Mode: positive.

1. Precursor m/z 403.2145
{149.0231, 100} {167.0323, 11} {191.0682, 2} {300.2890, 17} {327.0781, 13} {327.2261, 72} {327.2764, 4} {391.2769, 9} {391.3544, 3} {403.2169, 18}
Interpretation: No confident match or formula. Eluted at 2.5 min.

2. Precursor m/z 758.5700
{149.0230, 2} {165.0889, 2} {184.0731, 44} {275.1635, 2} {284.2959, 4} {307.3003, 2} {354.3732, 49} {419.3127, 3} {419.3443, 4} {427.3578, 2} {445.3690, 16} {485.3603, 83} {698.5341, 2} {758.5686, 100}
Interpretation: Lipid: PC 34:2 (C42H80NO8P, [M+H]+). Eluted at 5.1 min.
Peak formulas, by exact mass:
- m/z 758.5686 precursor
- m/z 485.3603 C24H54O7P+
- m/z 445.3690 C29H49O3+
- m/z 354.3732 C23H48NO+
- m/z 284.2959 C18H38NO+
- m/z 184.0731 C5H15NO4P+

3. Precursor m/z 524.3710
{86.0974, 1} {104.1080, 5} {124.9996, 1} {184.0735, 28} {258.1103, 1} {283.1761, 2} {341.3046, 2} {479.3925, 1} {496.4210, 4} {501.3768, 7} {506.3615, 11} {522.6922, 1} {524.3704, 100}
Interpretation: [M+H]+ of LPC 18:0, C26H54NO7P (rule-based lipid annotation). Eluted at 2.5 min.
Peak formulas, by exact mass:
- m/z 524.3704 precursor
- m/z 506.3615 C26H53NO6P+ (H2O lost)
- m/z 341.3046 C21H41O3+
- m/z 184.0735 C5H15NO4P+
- m/z 104.1080 C5H14NO+

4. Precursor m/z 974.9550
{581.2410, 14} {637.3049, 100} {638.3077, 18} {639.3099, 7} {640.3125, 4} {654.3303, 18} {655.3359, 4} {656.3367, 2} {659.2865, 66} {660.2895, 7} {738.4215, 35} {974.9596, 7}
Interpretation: Unknown. Eluted at 2.7 min.

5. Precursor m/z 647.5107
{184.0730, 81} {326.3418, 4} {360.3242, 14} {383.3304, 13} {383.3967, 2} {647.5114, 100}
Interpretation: Lipid: SM 30:1;O2 (C35H71N2O6P, [M+H]+). Eluted at 4.4 min.
Peak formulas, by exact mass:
- m/z 647.5114 precursor
- m/z 326.3418 C21H44NO+
- m/z 184.0730 C5H15NO4P+

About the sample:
Organism: Homo sapiens
Material: plasma
Dataset: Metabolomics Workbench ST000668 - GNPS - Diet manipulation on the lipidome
